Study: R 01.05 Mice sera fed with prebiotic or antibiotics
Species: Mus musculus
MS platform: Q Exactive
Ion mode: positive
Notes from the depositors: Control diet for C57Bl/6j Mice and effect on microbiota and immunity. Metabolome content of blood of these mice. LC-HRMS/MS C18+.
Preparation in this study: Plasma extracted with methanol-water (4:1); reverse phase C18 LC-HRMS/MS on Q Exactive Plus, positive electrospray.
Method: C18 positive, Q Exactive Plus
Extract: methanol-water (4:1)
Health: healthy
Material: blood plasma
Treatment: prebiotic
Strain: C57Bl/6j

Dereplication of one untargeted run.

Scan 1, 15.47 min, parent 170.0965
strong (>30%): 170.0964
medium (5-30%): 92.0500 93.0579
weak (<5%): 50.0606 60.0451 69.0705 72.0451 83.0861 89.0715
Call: Composition C12H12N+; not identified further.
Peaks:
- 92.0500: C6H6N+ (loss of C6H6)
- 93.0579: C6H7N+•
- 170.0964: precursor

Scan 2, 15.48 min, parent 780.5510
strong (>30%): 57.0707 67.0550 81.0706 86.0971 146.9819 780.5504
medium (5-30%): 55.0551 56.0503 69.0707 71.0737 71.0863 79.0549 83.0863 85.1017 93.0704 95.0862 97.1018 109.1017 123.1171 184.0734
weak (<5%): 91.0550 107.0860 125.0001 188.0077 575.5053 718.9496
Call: Composition C42H80NNaO8P+; not identified further. Likely class: Glycerophospholipids.
Peaks:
- 55.0551: C4H7+
- 56.0503: C3H6N+
- 57.0707: C4H9+
- 67.0550: C5H7+
- 69.0707: C5H9+
- 71.0863: C5H11+
- 79.0549: C6H7+
- 81.0706: C6H9+
- 83.0863: C6H11+
- 85.1017: C6H13+
- 86.0971: C5H12N+
- 93.0704: C7H9+
- 95.0862: C7H11+
- 97.1018: C7H13+
- 109.1017: C8H13+
- 123.1171: C9H15+
- 146.9819: C2H5NaO4P+
- 780.5504: precursor

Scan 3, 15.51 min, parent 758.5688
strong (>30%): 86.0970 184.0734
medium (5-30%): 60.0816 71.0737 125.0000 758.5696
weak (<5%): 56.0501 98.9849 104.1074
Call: Fragments are those of a phosphatidylcholine. Mass fits PC 34:2, C42H80NO8P, as [M+H]+. Sum composition; the individual chains are not resolved.
Peaks:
- 60.0816: C3H10N+
- 86.0970: C5H12N+
- 125.0000: C2H6O4P+
- 184.0734: C5H15NO4P+
- 758.5696: precursor

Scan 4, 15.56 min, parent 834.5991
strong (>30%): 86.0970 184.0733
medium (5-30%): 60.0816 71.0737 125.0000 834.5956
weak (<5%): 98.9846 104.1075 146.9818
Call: [M+H]+ of PC 40:6, C48H84NO8P.
Peaks:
- 60.0816: C3H10N+
- 86.0970: C5H12N+
- 125.0000: C2H6O4P+
- 184.0733: C5H15NO4P+
- 834.5956: precursor

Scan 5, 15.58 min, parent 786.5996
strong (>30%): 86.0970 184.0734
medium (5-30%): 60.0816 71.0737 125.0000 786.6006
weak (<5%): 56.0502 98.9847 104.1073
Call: [M+H]+ of PC 36:2, C44H84NO8P (rule-based lipid annotation).
Peaks:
- 60.0816: C3H10N+
- 86.0970: C5H12N+
- 125.0000: C2H6O4P+
- 184.0734: C5H15NO4P+
- 786.6006: precursor
